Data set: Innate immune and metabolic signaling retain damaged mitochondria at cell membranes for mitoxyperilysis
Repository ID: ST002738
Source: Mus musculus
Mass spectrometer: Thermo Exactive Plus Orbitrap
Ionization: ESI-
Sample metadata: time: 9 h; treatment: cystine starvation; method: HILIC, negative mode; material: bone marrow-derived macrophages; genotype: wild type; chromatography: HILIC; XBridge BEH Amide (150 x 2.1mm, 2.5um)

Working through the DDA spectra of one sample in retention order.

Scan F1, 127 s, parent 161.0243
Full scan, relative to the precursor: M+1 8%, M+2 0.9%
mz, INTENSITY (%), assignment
161.025, 100, C9H5O3- precursor
117.035, 22, C8H5O- loss of CO2
125.900, 12, 
123.902, 6, 
115.921, 1, 
145.051, 1, 
Identity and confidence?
C9H5O3-; most likely C9H6O3 as [M-H]-. No structure assigned. Confidence 0.99.
Candidates for C9H6O3 [M-H]-, with the chance of each: 4-Hydroxycoumarin, O=c1cc(O)c2ccccc2o1 0.39; not listed 0.61

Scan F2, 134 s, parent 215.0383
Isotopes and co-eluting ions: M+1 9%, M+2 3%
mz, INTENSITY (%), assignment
215.039, 100, C9H11O4S- precursor
135.082, 93, C9H11O- loss of SO3
79.957, 25, 
135.045, 7, C8H7O2- loss of CH4O2S
Which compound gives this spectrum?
C9H11O4S-; most likely C9H12O4S as [M-H]-. No structure assigned. Confidence 1.00.
Candidates for C9H12O4S [M-H]-, with the chance of each: 4-isopropylphenyl sulfate, CC(C)c1ccc(OS(=O)(=O)O)cc1 0.13; CC(C)c1cccc(OS(=O)(=O)O)c1 (in silico) 0.07; not listed 0.80

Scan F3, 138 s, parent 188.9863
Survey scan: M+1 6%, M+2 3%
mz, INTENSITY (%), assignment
109.030, 100, C6H5O2- loss of SO3
188.987, 63, C6H5O5S- precursor
107.050, 50, 
81.953, 13, 
79.957, 11, 
82.961, 4, 
80.965, 3, 
Which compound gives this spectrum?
C6H5O5S-; most likely C6H6O5S as [M-H]-. No structure assigned. Confidence 1.00.
Candidates for C6H6O5S [M-H]-, with the chance of each: Pyrocatechol sulfate, O=S(=O)(O)Oc1ccccc1O 0.45; Quinol sulfate, O=S(=O)(O)Oc1ccc(O)cc1 0.05; 2,6-dioxocyclohex-3-ene-1-sulfonic acid, O=C1C=CCC(=O)C1S(=O)(=O)O 0.03; not listed 0.47

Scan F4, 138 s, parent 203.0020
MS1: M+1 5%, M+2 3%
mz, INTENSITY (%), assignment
123.045, 100, C7H7O2- loss of SO3
203.002, 55, C7H7O5S- precursor
79.957, 30, 
108.022, 10, C6H4O2-•
165.023, 4, 
Annotation?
C7H7O5S-; most likely C7H8O5S as [M-H]-. No structure assigned. Confidence 0.99.
Candidates for C7H8O5S [M-H]-, with the chance of each: [3-(hydroxymethyl)phenyl] hydrogen sulfate, O=S(=O)(O)Oc1cccc(CO)c1 (in silico) 0.07; O=S(=O)(O)Oc1ccccc1CO (in silico) 0.06; [4-(hydroxymethyl)phenyl] hydrogen sulfate, O=S(=O)(O)Oc1ccc(CO)cc1 (in silico) 0.03; not listed 0.84

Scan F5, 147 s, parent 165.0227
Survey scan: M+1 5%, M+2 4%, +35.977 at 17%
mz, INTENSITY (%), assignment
96.960, 100, HO4S- loss of C5H8
165.023, 86, C5H9O4S- precursor
95.952, 4, 
What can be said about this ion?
C5H9O4S-; most likely C5H10O4S as [M-H]-. No structure assigned. Confidence 0.99.
Candidates for C5H10O4S [M-H]-, with the chance of each: [(3-methylbut-2-en-1-yl)oxy]sulfonic acid, CC(C)=CCOS(=O)(=O)O 0.16; pent-2-enyl hydrogen sulfate, CCC=CCOS(=O)(=O)O (in silico) 0.03; not listed 0.81

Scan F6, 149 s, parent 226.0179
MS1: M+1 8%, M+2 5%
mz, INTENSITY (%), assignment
226.018, 100, C9H8NO4S- precursor
146.061, 90, C9H8NO- loss of SO3
79.957, 52, 
80.965, 15, HO3S-
211.999, 3, 
131.038, 2, 
157.156, 2, 
152.868, 2, 
144.882, 2, 
111.143, 2, 
Identity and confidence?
C9H8NO4S-; most likely C9H9NO4S as [M-H]-. No structure assigned. Confidence 1.00.
Candidates for C9H9NO4S [M-H]-, with the chance of each: (3-methyl-1H-indol-5-yl) hydrogen sulfate, Cc1c[nH]c2ccc(OS(=O)(=O)O)cc12 0.08; Cn1cc(OS(=O)(=O)O)c2ccccc21 (in silico) 0.03; not listed 0.89

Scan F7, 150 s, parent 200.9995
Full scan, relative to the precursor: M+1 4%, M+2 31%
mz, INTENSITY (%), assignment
165.023, 100, C5H9O4S- loss of HCl
96.960, 26, HO4S-
121.066, 5, 
128.853, 4, 
125.098, 4, 
158.892, 3, 
143.141, 3, 
79.957, 3, 
139.098, 3, 
54.007, 3, 
What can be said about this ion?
C5H10ClO4S-; most likely C5H10O4S as [M+Cl]-. No structure assigned. This ion alone may not settle the call. Confidence 0.93.

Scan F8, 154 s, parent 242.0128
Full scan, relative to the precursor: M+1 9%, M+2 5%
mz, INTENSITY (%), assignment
162.056, 100, C9H8NO2- loss of SO3
79.957, 70, 
242.013, 55, C9H8NO5S- precursor
147.033, 22, C8H5NO2-•
80.965, 10, HO3S-
162.020, 7, 
226.990, 2, 
Annotation?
C9H8NO5S-; most likely C9H9NO5S as [M-H]-. No structure assigned. Confidence 0.99.
Candidates for C9H9NO5S [M-H]-, with the chance of each: (6-methoxy-1H-indol-5-yl) hydrogen sulfate, COc1cc2[nH]ccc2cc1OS(=O)(=O)O 0.19; Cn1ccc2cc(OS(=O)(=O)O)c(O)cc21 (in silico) 0.07; not listed 0.74

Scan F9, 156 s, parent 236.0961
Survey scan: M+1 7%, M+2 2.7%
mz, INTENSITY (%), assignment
236.096, 100, C9H18NO4S- precursor
79.957, 91, 
172.134, 36, C9H18NO2- loss of O2S
126.129, 22, C8H16N-
96.960, 5, HO4S-
Which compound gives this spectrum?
C9H18NO4S-; most likely C9H19NO4S as [M-H]-. No structure assigned. Confidence 0.99.
Candidates for C9H19NO4S [M-H]-, with the chance of each: (dibutylamino)-oxomethanesulfonic acid, CCCCN(CCCC)C(=O)S(=O)(=O)O 0.11; not listed 0.89

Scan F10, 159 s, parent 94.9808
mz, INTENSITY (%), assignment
94.981, 100, CH3O3S- precursor
79.957, 27, 
76.970, 5, CHO2S- loss of H2O
67.030, 2, 
Best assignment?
CH3O3S-; most likely CH4O3S as [M-H]-. No structure assigned. Confidence 0.99.
Candidates for CH4O3S [M-H]-, with the chance of each: Methanesulfonic acid, CS(=O)(=O)O 0.46; O=[SH](O)=CO 0.03; not listed 0.51

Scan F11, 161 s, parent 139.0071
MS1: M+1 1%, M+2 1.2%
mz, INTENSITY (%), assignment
139.007, 100, C3H7O4S- precursor
96.960, 95, HO4S- loss of C3H6
95.934, 2, 
Annotation?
C3H7O4S-; most likely C3H8O4S as [M-H]-. No structure assigned. Likely class: Organic sulfuric acids and derivatives. Confidence 0.98.
Candidates for C3H8O4S [M-H]-, with the chance of each: propyl hydrogen sulfate, CCCOS(=O)(=O)O 0.12; propan-2-yl hydrogen sulfate, CC(C)OS(=O)(=O)O 0.11; not listed 0.77

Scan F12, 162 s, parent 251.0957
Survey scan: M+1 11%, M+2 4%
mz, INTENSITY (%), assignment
251.096, 100, C10H19O5S- precursor
120.960, 57, C2HO4S-
96.960, 12, HO4S-
79.957, 10, 
76.970, 2, CHO2S-
80.965, 2, 
98.975, 2, 
128.960, 2, 
82.065, 2, 
73.930, 2, 
Which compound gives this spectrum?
C10H19O5S-; most likely C10H20O5S as [M-H]-. No structure assigned. Confidence 0.96.
Candidates for C10H20O5S [M-H]-, with the chance of each: 2-octoxy-2-oxoethanesulfonic acid, CCCCCCCCOC(=O)CS(=O)(=O)O 0.31; 2-(6-methylheptoxy)-2-oxoethanesulfonic acid, CC(C)CCCCCOC(=O)CS(=O)(=O)O 0.06; CCCCC(CC)COC(=O)CS(=O)(=O)O (in silico) 0.05; not listed 0.58

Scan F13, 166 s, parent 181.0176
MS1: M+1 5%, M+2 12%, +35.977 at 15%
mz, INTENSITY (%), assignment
181.018, 100, C5H9O5S- precursor
96.960, 42, HO4S- loss of C5H8O
151.007, 32, C4H7O4S- loss of CH2O
79.957, 20, 
148.991, 6, C4H5O4S- loss of CH4O
80.965, 3, HO3S-
92.977, 2, 
122.976, 2, C2H3O4S- loss of C3H6O
122.021, 2, 
128.962, 2, 
What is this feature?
C5H9O5S-; most likely C5H10O5S as [M-H]-. No structure assigned. Confidence 0.99.
Candidates for C5H10O5S [M-H]-, with the chance of each: CC1(COS(=O)(=O)O)COC1 (in silico) 0.11; (5-methyl-2,2-dioxo-1,3,2-dioxathian-5-yl)methanol, CC1(CO)COS(=O)(=O)OC1 0.07; not listed 0.82

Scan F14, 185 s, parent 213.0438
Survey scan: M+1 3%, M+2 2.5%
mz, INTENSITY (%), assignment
213.044, 100, C6H13O6S- precursor
96.960, 25, HO4S-
149.061, 3, 
185.038, 3, 
181.017, 2, C5H9O5S- loss of CH4O
100.865, 2, 
208.010, 1, 
169.221, 1, 
Identity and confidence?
C6H13O6S-; most likely C6H14O6S as [M-H]-. No structure assigned. Confidence 0.97.

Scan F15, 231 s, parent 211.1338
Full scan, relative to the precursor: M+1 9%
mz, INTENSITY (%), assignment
167.144, 100, C11H19O- loss of CO2
154.064, 58, C8H10O3-•
211.134, 30, C12H19O3- precursor
109.066, 16, C7H9O-
111.082, 12, C7H11O-
Identity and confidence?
C12H19O3-; most likely C12H20O3 as [M-H]-. No structure assigned. Confidence 0.99.
Candidates for C12H20O3 [M-H]-, with the chance of each: 2-tert-butyl-5,5-dimethyl-4-oxohex-2-enoic acid, CC(C)(C)C(=O)C=C(C(=O)O)C(C)(C)C 0.06; 3,3-bis(2-methylpropyl)oxolane-2,5-dione, CC(C)CC1(CC(C)C)CC(=O)OC1=O 0.06; 3,5-ditert-butyl-5-hydroxyfuran-2-one, CC(C)(C)C1=CC(O)(C(C)(C)C)OC1=O 0.06; 3,4-ditert-butyloxolane-2,5-dione, CC(C)(C)C1C(=O)OC(=O)C1C(C)(C)C 0.03; not listed 0.79

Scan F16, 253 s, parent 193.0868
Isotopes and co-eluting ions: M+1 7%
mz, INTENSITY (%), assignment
193.087, 100, C11H13O3- precursor
165.056, 32, C9H9O3- loss of C2H4
121.066, 14, C8H9O- loss of C3H4O2
120.058, 11, C8H8O-•
164.048, 10, C9H8O3-•
144.997, 3, 
58.889, 2, 
95.860, 2, 
89.010, 2, 
Best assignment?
C11H13O3-; most likely C11H14O3 as [M-H]-. No structure assigned. Confidence 0.98.

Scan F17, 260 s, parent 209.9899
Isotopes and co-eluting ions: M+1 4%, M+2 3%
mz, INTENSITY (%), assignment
80.965, 100, HO3S-
209.990, 59, C5H8NO4S2- precursor
133.992, 15, C3H4NO3S- loss of C2H4OS
128.018, 8, C5H6NOS- loss of H2O3S
102.002, 4, C3H4NOS-
194.922, 3, 
50.968, 3, 
113.893, 3, 
68.940, 3, 
77.896, 3, 
Best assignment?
C5H8NO4S2-; most likely C5H9NO4S2 as [M-H]-. No structure assigned. Confidence 0.98.

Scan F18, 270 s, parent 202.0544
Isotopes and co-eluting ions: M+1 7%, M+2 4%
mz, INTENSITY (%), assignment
202.055, 100, C8H12NO3S- precursor
79.957, 14, 
80.965, 10, HO3S-
106.981, 8, C2H3O3S- loss of C6H9N
94.066, 3, C6H8N-
What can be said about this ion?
Composition C8H12NO3S-; not identified further. Confidence 0.96.

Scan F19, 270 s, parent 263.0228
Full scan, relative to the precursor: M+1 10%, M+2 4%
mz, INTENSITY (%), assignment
165.056, 100, C9H9O3- loss of H2O4S
150.032, 37, C8H6O3-•
263.023, 32, C9H11O7S- precursor
79.957, 13, 
183.066, 12, C9H11O4- loss of SO3
80.965, 7, HO3S-
96.960, 6, HO4S-
203.002, 6, C7H7O5S- loss of C2H4O2
What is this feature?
C9H11O7S-; most likely C9H12O7S as [M-H]-. No structure assigned. Confidence 0.99.
Candidates for C9H12O7S [M-H]-, with the chance of each: COc1cc(C(O)CO)ccc1OS(=O)(=O)O 0.43; 3-methoxy-4-hydroxyphenylglycol sulfate, COc1cc(C(CO)OS(=O)(=O)O)ccc1O 0.17; not listed 0.40

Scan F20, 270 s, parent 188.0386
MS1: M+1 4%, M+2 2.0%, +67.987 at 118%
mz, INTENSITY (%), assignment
188.039, 100, C7H10NO3S- precursor
79.957, 14, 
106.981, 11, C2H3O3S- loss of C5H7N
80.965, 8, HO3S-
80.050, 4, C5H6N-
125.900, 1, 
What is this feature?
Composition C7H10NO3S-; not identified further. Confidence 1.00.

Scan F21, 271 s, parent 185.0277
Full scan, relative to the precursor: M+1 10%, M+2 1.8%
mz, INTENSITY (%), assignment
185.028, 100, C8H9O3S- precursor
79.957, 2, 
121.066, 2, C8H9O- loss of O2S
170.004, 1, C7H6O3S-•
What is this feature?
C8H9O3S-; most likely C8H10O3S as [M-H]-. No structure assigned. Confidence 0.91.
Candidates for C8H10O3S [M-H]-, with the chance of each: 2-ethylbenzenesulfonic acid, CCc1ccccc1S(=O)(=O)O 0.38; 4-ethylphenylsulfonic acid, CCc1ccc(S(=O)(=O)O)cc1 0.13; not listed 0.49

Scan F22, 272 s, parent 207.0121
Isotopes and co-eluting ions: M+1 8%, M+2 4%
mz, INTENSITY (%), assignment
207.012, 100, C10H7O3S- precursor
143.050, 6, C10H7O- loss of O2S
79.957, 2, 
80.965, 1, HO3S-
Which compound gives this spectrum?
C10H7O3S-; most likely C10H8O3S as [M-H]-. No structure assigned. Confidence 0.99.
Candidates for C10H8O3S [M-H]-, with the chance of each: 2-Naphthalenesulfonic acid, O=S(=O)(O)c1ccc2ccccc2c1 0.30; 1-naphthalenesulfonate, O=S(=O)(O)c1cccc2ccccc12 0.20; not listed 0.50

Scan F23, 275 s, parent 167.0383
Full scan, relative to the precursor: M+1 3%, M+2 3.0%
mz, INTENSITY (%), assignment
167.039, 100, C5H11O4S- precursor
79.957, 14, 
108.997, 8, C2H5O3S- loss of C3H6O
151.007, 7, C4H7O4S- loss of CH4
80.965, 2, HO3S- loss of C5H10O
151.013, 1, 
134.976, 1, 
Best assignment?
C5H11O4S-; most likely C5H12O4S as [M-H]-. No structure assigned. Confidence 0.96.
Candidates for C5H12O4S [M-H]-, with the chance of each: 3-hydroxy-3-methylbutane-1-sulfonic acid, CC(C)(O)CCS(=O)(=O)O 0.12; 3-hydroxy-3-methylbutane-2-sulfonic acid, CC(C(C)(C)O)S(=O)(=O)O 0.11; 3-hydroxypentane-2-sulfonic acid, CCC(O)C(C)S(=O)(=O)O 0.04; not listed 0.73

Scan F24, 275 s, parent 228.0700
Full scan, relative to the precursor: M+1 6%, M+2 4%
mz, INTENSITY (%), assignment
228.070, 100, C10H14NO3S- precursor
79.957, 13, 
106.981, 4, C2H3O3S-
80.965, 3, HO3S-
94.981, 3, CH3O3S-
What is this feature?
C10H14NO3S-; most likely C10H15NO3S as [M-H]-. No structure assigned. Confidence 0.98.
Candidates for C10H15NO3S [M-H]-, with the chance of each: Cc1cccc(C)c1NCCS(=O)(=O)O (in silico) 0.12; Cc1cccc(NCCS(=O)(=O)O)c1C (in silico) 0.06; 2-(2-phenylethylamino)ethanesulfonic acid, O=S(=O)(O)CCNCCc1ccccc1 0.03; not listed 0.79

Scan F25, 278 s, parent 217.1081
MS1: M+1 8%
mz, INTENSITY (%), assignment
131.035, 100, C5H7O4- loss of C5H10O
217.108, 46, C10H17O5- precursor
87.045, 11, C4H7O2-
159.066, 10, C7H11O4- loss of C3H6O
137.025, 9, C7H5O3- loss of C3H12O2
141.056, 4, C7H9O3- loss of C3H8O2
85.066, 4, 
What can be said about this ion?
C10H17O5-; most likely C10H18O5 as [M-H]-. No structure assigned. Confidence 0.97.

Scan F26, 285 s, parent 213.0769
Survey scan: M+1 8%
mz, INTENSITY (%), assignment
169.087, 100, C9H13O3- loss of CO2
57.034, 78, C3H5O-
111.045, 47, C6H7O2-
107.087, 24, C8H11-
81.034, 16, C5H5O-
96.960, 14, 
213.077, 9, C10H13O5- precursor
114.937, 7, 
56.945, 4, 
106.951, 3, 
Which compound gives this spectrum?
C10H13O5-; most likely C10H14O5 as [M-H]-. No structure assigned. Confidence 0.87.

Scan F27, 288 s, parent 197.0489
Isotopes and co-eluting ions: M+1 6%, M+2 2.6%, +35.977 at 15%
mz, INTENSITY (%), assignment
197.049, 100, C6H13O5S- precursor
94.981, 12, CH3O3S-
79.957, 5, 
80.965, 2, HO3S-
134.866, 1, 
111.009, 1, C5H3O3- loss of CH10O2S
182.157, 1, 
94.088, 1, 
186.005, 1, 
54.048, 1, 
Which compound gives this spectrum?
C6H13O5S-; most likely C6H14O5S as [M-H]-. No structure assigned. Confidence 0.75.

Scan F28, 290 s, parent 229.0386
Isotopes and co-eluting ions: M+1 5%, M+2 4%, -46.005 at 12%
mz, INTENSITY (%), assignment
229.039, 100, C6H13O7S- precursor
96.960, 29, HO4S-
122.976, 3, C2H3O4S-
79.957, 2, 
113.061, 1, 
204.969, 1, 
188.036, 1, 
88.894, 1, 
Best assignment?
Composition C6H13O7S-; not identified further. Confidence 0.99.

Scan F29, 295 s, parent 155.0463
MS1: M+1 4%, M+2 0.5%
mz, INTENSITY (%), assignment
155.046, 100, C6H7N2O3- precursor
140.023, 10, C5H4N2O3-•
113.061, 5, 
95.050, 2, 
96.960, 2, 
137.061, 1, 
111.045, 1, 
What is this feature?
C6H7N2O3-; most likely C6H8N2O3 as [M-H]-. No structure assigned. Confidence 0.95.
Candidates for C6H8N2O3 [M-H]-, with the chance of each: 6-methoxy-5-methyl-1H-pyrimidine-2,4-dione, COc1[nH]c(=O)[nH]c(=O)c1C 0.14; not listed 0.86

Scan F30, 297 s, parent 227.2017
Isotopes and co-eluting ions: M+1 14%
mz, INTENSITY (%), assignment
227.202, 100, C14H27O2- precursor
97.066, 3, C6H9O-
167.072, 1, 
137.097, 1, 
What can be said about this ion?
Composition C14H27O2-; not identified further. Confidence 1.00.

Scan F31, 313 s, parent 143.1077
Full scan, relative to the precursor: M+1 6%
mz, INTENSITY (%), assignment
143.108, 100, C8H15O2- precursor
99.082, 13, C6H11O- loss of C2H4O
59.013, 13, C2H3O2- loss of C6H12
57.034, 9, C3H5O- loss of C5H10O
125.061, 6, 
73.029, 4, C3H5O2- loss of C5H10
85.029, 3, C4H5O2- loss of C4H10
99.986, 3, 
71.050, 3, C4H7O- loss of C4H8O
83.050, 2, C5H7O- loss of C3H8O
What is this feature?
C8H15O2-; most likely C8H16O2 as [M-H]-. No structure assigned. Confidence 0.95.
Candidates for C8H16O2 [M-H]-, with the chance of each: Valproic acid, CCCC(CCC)C(=O)O 0.23; 2-Ethylhexanoic acid, CCCCC(CC)C(=O)O 0.06; 2,3,4-Trimethylpentanoic acid, CC(C)C(C)C(C)C(=O)O 0.05; 2,2-dimethyl-hexanoic acid, CCCCC(C)(C)C(=O)O 0.03; not listed 0.63

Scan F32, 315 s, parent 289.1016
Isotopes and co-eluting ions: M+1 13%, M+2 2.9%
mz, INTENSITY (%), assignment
74.007, 100, C2H4NS-
171.060, 45, C7H11N2OS-
192.049, 23, C10H10NOS- loss of C5H7NO
255.114, 4, 
71.991, 3, 
128.054, 3, 
What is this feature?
C15H17N2O2S-; most likely C15H18N2O2S as [M-H]-. No structure assigned. Confidence 0.99.
Candidates for C15H18N2O2S [M-H]-, with the chance of each: CC1(C)CN2C(=O)C(NC(=O)Cc3ccccc3)C2S1 (in silico) 0.20; not listed 0.80

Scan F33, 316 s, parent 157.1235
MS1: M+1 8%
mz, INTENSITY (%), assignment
157.124, 100, C9H17O2- precursor
59.013, 1, C2H3O2- loss of C7H14
113.097, 1, C7H13O- loss of C2H4O
113.061, 1, C6H9O2- loss of C3H8
139.077, 1, 
What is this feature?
C9H17O2-; most likely C9H18O2 as [M-H]-. No structure assigned. Likely class: Fatty Acyls. Confidence 0.99.

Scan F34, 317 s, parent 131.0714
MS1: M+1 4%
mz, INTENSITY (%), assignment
131.071, 100, C6H11O3- precursor
73.029, 30, C3H5O2- loss of C3H6O
85.066, 22, C5H9O- loss of CH2O2
59.013, 17, C2H3O2- loss of C4H8O
75.008, 12, C2H3O3- loss of C4H8
87.045, 10, C4H7O2- loss of C2H4O
101.061, 2, C5H9O2- loss of CH2O
99.009, 2, 
103.076, 1, C5H11O2- loss of CO
Identity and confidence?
Composition C6H11O3-; not identified further. Confidence 1.00.

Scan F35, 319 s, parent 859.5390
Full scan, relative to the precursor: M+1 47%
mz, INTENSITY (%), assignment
241.012, 100, C6H10O8P-
279.233, 85, C18H31O2-
281.249, 84, C18H33O2-
255.233, 59, C16H31O2-
152.996, 48, C3H6O5P-
305.249, 45, C20H33O2-
78.959, 42, O3P-
223.001, 24, C6H8O7P-
96.970, 13, H2O4P-
277.217, 12, C18H29O2-
Annotation?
C45H80O13P-; most likely C45H81O13P as [M-H]-. No structure assigned. Confidence 0.99.

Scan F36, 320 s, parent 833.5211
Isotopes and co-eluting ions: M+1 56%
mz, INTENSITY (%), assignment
281.249, 100, C18H33O2-
253.217, 98, C16H29O2-
241.012, 71, C6H10O8P-
152.996, 38, C3H6O5P-
78.959, 29, O3P-
279.233, 21, C18H31O2-
255.233, 19, C16H31O2-
223.001, 18, C6H8O7P-
96.970, 8, H2O4P-
259.022, 7, C6H12O9P-
Identity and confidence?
Level 3: PI 16:1_18:1 | C43H79O13P | [M-H]-.

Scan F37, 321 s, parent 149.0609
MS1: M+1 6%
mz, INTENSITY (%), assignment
149.061, 100, C9H9O2- precursor
105.071, 91, C8H9- loss of CO2
Identity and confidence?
C9H9O2-; most likely C9H10O2 as [M-H]-. No structure assigned. Confidence 0.93.

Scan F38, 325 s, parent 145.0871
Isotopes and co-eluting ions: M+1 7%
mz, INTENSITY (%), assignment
145.087, 100, C7H13O3- precursor
99.082, 51, C6H11O- loss of CH2O2
101.061, 9, C5H9O2- loss of C2H4O
59.013, 7, C2H3O2- loss of C5H10O
127.077, 4, C7H11O2- loss of H2O
85.066, 4, C5H9O- loss of C2H4O2
101.097, 2, C6H13O- loss of CO2
73.040, 2, 
83.050, 2, C5H7O- loss of C2H6O2
87.009, 2, 
Best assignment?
Composition C7H13O3-; not identified further. Confidence 1.00.
